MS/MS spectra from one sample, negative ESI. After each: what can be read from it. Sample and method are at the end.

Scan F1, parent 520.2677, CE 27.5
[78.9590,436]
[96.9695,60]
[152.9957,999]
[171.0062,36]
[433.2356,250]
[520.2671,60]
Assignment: C24H43NO9P-; most likely C24H44NO9P as [M-H]-. No structure assigned. Class: Glycerophospholipids.
Annotated peaks: 520.2671 precursor | 433.2356 C21H38O7P- loss of C3H5NO2 | 152.9957 C3H6O5P- | 96.9695 H2O4P- | 78.9590 O3P-

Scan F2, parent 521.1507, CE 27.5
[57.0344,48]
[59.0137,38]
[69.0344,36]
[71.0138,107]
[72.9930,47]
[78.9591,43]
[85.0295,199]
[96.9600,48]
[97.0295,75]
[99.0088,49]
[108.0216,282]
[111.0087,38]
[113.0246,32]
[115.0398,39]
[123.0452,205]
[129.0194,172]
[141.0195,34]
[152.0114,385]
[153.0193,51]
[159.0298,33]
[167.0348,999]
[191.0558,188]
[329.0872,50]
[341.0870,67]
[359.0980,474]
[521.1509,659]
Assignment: C21H29O15-; most likely C21H30O15 as [M-H]-. No structure assigned.
Annotated peaks: 521.1509 precursor | 359.0980 C15H19O10- | 191.0558 C7H11O6- | 167.0348 C8H7O4- | 153.0193 C7H5O4- | 152.0114 C7H4O4-• | 129.0194 C5H5O4- | 123.0452 C7H7O2- | 108.0216 C6H4O2-• | 99.0088 C4H3O3- | 97.0295 C5H5O2- | 85.0295 C4H5O2- | 72.9930 C2HO3- | 71.0138 C3H3O2- | 57.0344 C3H5O-

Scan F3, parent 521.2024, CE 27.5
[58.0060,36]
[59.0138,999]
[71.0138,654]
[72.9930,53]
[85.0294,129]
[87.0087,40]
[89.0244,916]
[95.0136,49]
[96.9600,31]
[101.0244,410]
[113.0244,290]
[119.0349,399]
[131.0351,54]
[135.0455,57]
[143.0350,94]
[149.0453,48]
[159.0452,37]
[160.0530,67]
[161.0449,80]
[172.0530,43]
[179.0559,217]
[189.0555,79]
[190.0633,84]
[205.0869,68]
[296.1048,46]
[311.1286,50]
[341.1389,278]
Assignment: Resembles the [M-H]- spectrum of 2-(4-Methoxyphenyl)ethyl 6-O-alpha-L-arabinopyranosyl-beta-D-glucopyranoside (COc1ccc(CCOC2OC(COC3OCC(O)C(O)C3O)C(O)C(O)C2O)cc1, m/z 445.1715); the precursor differs by +C6H4. Likely C26H34O11, observed as [M-H]-. The scaffold is a hypothesis.
Annotated peaks: 189.0555 C11H9O3- | 159.0452 C10H7O2- | 149.0453 C5H9O5- | 143.0350 C6H7O4- | 135.0455 C8H7O2- | 131.0351 C5H7O4- | 119.0349 C4H7O4- | 113.0244 C5H5O3- | 101.0244 C4H5O3- | 95.0136 C5H3O2- | 89.0244 C3H5O3- | 87.0087 C3H3O3- | 85.0294 C4H5O2- | 72.9930 C2HO3- | 71.0138 C3H3O2- | 59.0138 C2H3O2-

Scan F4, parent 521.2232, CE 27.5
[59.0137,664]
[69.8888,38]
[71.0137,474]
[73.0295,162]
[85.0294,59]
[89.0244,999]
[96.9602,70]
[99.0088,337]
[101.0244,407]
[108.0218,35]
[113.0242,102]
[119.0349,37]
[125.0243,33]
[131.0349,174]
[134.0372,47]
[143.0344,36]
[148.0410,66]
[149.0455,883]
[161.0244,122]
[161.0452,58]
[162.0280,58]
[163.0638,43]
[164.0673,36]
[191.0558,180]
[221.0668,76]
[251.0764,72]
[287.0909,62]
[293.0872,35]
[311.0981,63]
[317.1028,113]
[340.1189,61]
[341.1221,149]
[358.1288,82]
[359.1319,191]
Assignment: Ion formula C23H37O13-; adduct and structure open.
Possible structures for C21H34O11 [M+CH3COO]- (probability): CC(C)=CCCC(C)=CC(=O)OC1OC(COC2OCC(O)C(O)C2O)C(O)C(O)C1O (10%) | something else (90%)
Annotated peaks: 311.0981 C11H19O10- | 221.0668 C8H13O7- | 191.0558 C7H11O6- | 161.0452 C6H9O5- | 161.0244 C9H5O3- | 149.0455 C5H9O5- | 131.0349 C5H7O4- | 113.0242 C5H5O3- | 101.0244 C4H5O3- | 99.0088 C4H3O3- | 89.0244 C3H5O3- | 85.0294 C4H5O2- | 73.0295 C3H5O2- | 71.0137 C3H3O2- | 59.0137 C2H3O2-

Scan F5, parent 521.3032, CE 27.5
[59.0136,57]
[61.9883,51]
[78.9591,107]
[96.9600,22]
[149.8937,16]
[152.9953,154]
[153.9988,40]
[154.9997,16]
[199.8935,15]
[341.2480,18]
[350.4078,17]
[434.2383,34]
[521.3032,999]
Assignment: Unassigned.

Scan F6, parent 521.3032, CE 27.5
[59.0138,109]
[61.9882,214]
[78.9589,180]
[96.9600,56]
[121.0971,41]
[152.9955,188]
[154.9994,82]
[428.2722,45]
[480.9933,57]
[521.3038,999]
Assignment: No annotation.

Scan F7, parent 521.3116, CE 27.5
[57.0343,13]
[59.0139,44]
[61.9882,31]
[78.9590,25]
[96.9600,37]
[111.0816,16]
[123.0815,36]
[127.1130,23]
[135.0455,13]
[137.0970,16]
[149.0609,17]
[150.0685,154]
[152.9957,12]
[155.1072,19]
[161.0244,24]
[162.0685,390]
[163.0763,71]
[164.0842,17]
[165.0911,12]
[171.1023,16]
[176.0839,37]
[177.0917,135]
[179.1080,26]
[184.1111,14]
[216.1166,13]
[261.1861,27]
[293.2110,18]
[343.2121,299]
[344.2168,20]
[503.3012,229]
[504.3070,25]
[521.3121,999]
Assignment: Ion formula C29H45O8-; adduct and structure open.
Annotated peaks: 521.3121 precursor | 503.3012 C29H43O7- loss of H2O | 261.1861 C17H25O2- | 179.1080 C11H15O2- | 177.0917 C11H13O2- | 171.1023 C9H15O3- | 163.0763 C10H11O2- | 162.0685 C10H10O2-• | 161.0244 C9H5O3- | 155.1072 C9H15O2- | 150.0685 C9H10O2-• | 149.0609 C9H9O2- | 137.0970 C9H13O- | 127.1130 C8H15O- | 123.0815 C8H11O- | 111.0816 C7H11O- | 59.0139 C2H3O2-

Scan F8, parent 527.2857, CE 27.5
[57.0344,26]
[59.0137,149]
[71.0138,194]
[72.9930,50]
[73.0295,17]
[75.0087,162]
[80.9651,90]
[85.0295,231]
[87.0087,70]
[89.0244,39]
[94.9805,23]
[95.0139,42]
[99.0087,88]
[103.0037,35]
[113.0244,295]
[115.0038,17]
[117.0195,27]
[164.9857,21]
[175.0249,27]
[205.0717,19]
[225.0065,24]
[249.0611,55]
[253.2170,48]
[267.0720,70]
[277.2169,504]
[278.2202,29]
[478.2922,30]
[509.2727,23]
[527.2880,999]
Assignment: C27H43O10-; most likely C27H44O10 as [M-H]-. No structure assigned.
Possible structures for C27H44O10 [M-H]- (probability): CCC=CCC=CCC=CCCCCCCCC(=O)OCC(O)COC1OC(C(=O)O)C(O)C(O)C1O (in silico) (15%) | CCC=CCC=CCC=CCCCCCCCC(=O)OCC(CO)OC1OC(C(=O)O)C(O)C(O)C1O (in silico) (3%) | something else (82%)
Annotated peaks: 527.2880 precursor | 277.2169 C18H29O2- | 267.0720 C9H15O9- | 253.2170 C16H29O2- | 175.0249 C6H7O6- | 117.0195 C4H5O4- | 113.0244 C5H5O3- | 103.0037 C3H3O4- | 99.0087 C4H3O3- | 95.0139 C5H3O2- | 89.0244 C3H5O3- | 87.0087 C3H3O3- | 85.0295 C4H5O2- | 75.0087 C2H3O3- | 72.9930 C2HO3- | 71.0138 C3H3O2- | 59.0137 C2H3O2- | 57.0344 C3H5O-

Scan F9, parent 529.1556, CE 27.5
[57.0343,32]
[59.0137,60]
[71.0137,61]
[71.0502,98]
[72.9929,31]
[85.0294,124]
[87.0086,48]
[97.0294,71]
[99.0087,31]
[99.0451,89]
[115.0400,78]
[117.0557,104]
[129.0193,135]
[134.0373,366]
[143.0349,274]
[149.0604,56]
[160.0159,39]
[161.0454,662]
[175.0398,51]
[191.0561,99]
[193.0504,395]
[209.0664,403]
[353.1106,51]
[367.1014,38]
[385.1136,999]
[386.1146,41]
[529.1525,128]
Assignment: C23H29O14-; most likely C23H30O14 as [M-H]-. No structure assigned.
Annotated peaks: 529.1525 precursor | 385.1136 C17H21O10- | 353.1106 C13H21O11- | 209.0664 C7H13O7- | 193.0504 C10H9O4- | 191.0561 C7H11O6- | 175.0398 C10H7O3- | 161.0454 C6H9O5- | 149.0604 C9H9O2- | 143.0349 C6H7O4- | 134.0373 C8H6O2-• | 129.0193 C5H5O4- | 117.0557 C5H9O3- | 115.0400 C5H7O3- | 99.0451 C5H7O2- | 97.0294 C5H5O2- | 87.0086 C3H3O3- | 85.0294 C4H5O2- | 71.0502 C4H7O- | 71.0137 C3H3O2- | 59.0137 C2H3O2-

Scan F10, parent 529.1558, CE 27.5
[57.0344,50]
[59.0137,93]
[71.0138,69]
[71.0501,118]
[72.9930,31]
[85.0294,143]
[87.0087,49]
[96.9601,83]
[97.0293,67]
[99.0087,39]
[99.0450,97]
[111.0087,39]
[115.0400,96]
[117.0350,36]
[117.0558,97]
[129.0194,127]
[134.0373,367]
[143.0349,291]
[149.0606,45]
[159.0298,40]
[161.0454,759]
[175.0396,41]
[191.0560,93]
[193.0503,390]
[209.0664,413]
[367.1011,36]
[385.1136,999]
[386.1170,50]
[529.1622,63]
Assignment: C23H29O14-; most likely C23H30O14 as [M-H]-. No structure assigned.
Annotated peaks: 529.1622 precursor | 385.1136 C17H21O10- | 209.0664 C7H13O7- | 193.0503 C10H9O4- | 191.0560 C7H11O6- | 175.0396 C10H7O3- | 161.0454 C6H9O5- | 159.0298 C6H7O5- | 149.0606 C9H9O2- | 143.0349 C6H7O4- | 134.0373 C8H6O2-• | 129.0194 C5H5O4- | 117.0558 C5H9O3- | 115.0400 C5H7O3- | 99.0450 C5H7O2- | 97.0293 C5H5O2- | 87.0087 C3H3O3- | 85.0294 C4H5O2- | 71.0501 C4H7O- | 71.0138 C3H3O2- | 59.0137 C2H3O2- | 57.0344 C3H5O-

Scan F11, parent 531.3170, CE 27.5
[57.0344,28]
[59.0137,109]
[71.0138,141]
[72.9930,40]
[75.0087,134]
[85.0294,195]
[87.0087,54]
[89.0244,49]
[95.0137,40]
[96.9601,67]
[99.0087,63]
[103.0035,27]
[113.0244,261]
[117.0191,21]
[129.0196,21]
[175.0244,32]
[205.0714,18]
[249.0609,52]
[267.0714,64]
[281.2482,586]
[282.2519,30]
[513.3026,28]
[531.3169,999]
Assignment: C27H47O10-; most likely C27H48O10 as [M-H]-. No structure assigned.
Possible structures for C27H48O10 [M-H]- (probability): CCCCCCCCC=CCCCCCCCC(=O)OCC(O)COC1OC(C(=O)O)C(O)C(O)C1O (in silico) (8%) | CCCCCCCCC=CCCCCCCCC(=O)OCC(CO)OC1OC(C(=O)O)C(O)C(O)C1O (in silico) (5%) | CCCCCCCCC=CCCCCCCCC(=O)OC(CO)COC1OC(C(=O)O)C(O)C(O)C1O (in silico) (4%) | something else (83%)
Annotated peaks: 531.3169 precursor | 281.2482 C18H33O2- | 175.0244 C6H7O6- | 113.0244 C5H5O3- | 103.0035 C3H3O4- | 99.0087 C4H3O3- | 95.0137 C5H3O2- | 89.0244 C3H5O3- | 87.0087 C3H3O3- | 85.0294 C4H5O2- | 75.0087 C2H3O3- | 72.9930 C2HO3- | 71.0138 C3H3O2- | 59.0137 C2H3O2- | 57.0344 C3H5O-

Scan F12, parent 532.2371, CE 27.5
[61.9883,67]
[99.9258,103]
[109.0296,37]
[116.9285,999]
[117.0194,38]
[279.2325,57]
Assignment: Unassigned.

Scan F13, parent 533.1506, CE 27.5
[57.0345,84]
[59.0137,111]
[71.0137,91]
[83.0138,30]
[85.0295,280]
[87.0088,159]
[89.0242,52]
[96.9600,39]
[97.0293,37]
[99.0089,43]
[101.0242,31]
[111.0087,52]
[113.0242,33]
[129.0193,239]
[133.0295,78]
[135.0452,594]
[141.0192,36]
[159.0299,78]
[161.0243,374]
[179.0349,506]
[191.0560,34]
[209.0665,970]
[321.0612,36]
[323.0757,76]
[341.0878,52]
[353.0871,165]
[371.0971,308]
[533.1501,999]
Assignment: C22H29O15-; most likely C22H30O15 as [M-H]-. No structure assigned.
Annotated peaks: 533.1501 precursor | 341.0878 C15H17O9- | 209.0665 C7H13O7- | 179.0349 C9H7O4- | 161.0243 C9H5O3- | 159.0299 C6H7O5- | 135.0452 C8H7O2- | 133.0295 C8H5O2- | 129.0193 C5H5O4- | 111.0087 C5H3O3- | 99.0089 C4H3O3- | 89.0242 C3H5O3- | 87.0088 C3H3O3- | 85.0295 C4H5O2- | 71.0137 C3H3O2- | 59.0137 C2H3O2- | 57.0345 C3H5O-

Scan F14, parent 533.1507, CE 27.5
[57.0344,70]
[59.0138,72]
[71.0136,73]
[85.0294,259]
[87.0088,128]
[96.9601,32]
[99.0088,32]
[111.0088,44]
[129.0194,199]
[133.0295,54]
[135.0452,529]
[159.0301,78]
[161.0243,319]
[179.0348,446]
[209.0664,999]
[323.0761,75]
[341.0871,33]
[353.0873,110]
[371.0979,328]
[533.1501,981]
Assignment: C22H29O15-; most likely C22H30O15 as [M-H]-. No structure assigned.
Annotated peaks: 533.1501 precursor | 371.0979 C16H19O10- | 209.0664 C7H13O7- | 179.0348 C9H7O4- | 161.0243 C9H5O3- | 159.0301 C6H7O5- | 135.0452 C8H7O2- | 133.0295 C8H5O2- | 129.0194 C5H5O4- | 111.0088 C5H3O3- | 87.0088 C3H3O3- | 85.0294 C4H5O2- | 71.0136 C3H3O2- | 59.0138 C2H3O2- | 57.0344 C3H5O-

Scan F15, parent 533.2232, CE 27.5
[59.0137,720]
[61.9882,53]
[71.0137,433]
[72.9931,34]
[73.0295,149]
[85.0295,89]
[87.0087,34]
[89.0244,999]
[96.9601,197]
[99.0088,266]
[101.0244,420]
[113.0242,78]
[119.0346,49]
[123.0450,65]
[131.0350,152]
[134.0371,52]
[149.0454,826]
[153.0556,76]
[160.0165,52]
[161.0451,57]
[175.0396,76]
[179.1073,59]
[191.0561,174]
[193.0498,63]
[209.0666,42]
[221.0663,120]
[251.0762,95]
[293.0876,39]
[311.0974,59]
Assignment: Ion formula C24H37O13-; adduct and structure open. Class: Prenol lipids.
Annotated peaks: 221.0663 C8H13O7- | 209.0666 C7H13O7- | 191.0561 C7H11O6- | 179.1073 C11H15O2- | 175.0396 C10H7O3- | 161.0451 C6H9O5- | 153.0556 C8H9O3- | 149.0454 C5H9O5- | 131.0350 C5H7O4- | 123.0450 C7H7O2- | 119.0346 C4H7O4- | 113.0242 C5H5O3- | 101.0244 C4H5O3- | 99.0088 C4H3O3- | 89.0244 C3H5O3- | 85.0295 C4H5O2- | 73.0295 C3H5O2- | 71.0137 C3H3O2- | 59.0137 C2H3O2-

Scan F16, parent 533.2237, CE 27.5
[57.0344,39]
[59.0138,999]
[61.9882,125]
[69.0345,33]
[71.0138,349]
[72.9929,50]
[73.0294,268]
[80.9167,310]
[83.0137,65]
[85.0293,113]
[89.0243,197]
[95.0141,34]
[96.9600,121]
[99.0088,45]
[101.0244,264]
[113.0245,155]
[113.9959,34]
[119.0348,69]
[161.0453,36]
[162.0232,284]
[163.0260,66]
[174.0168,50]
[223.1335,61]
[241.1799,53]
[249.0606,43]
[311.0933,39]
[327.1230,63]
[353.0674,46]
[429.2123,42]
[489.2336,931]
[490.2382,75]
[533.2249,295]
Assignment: Ion formula C24H37O13-; adduct and structure open.
Annotated peaks: 533.2249 precursor | 489.2336 C23H37O11- loss of CO2 | 223.1335 C13H19O3- | 119.0348 C4H7O4- | 113.0245 C5H5O3- | 101.0244 C4H5O3- | 99.0088 C4H3O3- | 89.0243 C3H5O3- | 85.0293 C4H5O2- | 83.0137 C4H3O2- | 73.0294 C3H5O2- | 72.9929 C2HO3- | 71.0138 C3H3O2- | 59.0138 C2H3O2-

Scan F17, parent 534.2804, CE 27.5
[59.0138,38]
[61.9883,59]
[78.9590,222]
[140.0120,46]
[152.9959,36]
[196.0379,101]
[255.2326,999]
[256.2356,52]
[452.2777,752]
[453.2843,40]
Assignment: No confident match or formula.

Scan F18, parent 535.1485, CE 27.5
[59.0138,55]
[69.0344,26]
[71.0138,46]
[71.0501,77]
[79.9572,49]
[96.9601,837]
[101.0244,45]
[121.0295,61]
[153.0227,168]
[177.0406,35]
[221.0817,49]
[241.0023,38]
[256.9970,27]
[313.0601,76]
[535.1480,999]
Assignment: C22H31O13S-; most likely C22H32O13S as [M-H]-. No structure assigned.
Annotated peaks: 535.1480 precursor | 313.0601 C10H17O9S- | 241.0023 C6H9O8S- | 221.0817 C12H13O4- | 177.0406 C6H9O6- | 153.0227 C4H9O4S- | 121.0295 C7H5O2- | 101.0244 C4H5O3- | 96.9601 HO4S- | 71.0501 C4H7O- | 71.0138 C3H3O2- | 59.0138 C2H3O2-

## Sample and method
Source given for the study: Bassia scoparia
MS platform: Q Exactive
Study: Reference metabolome of Bassia scoparia, several tissues, redundant spectra removed
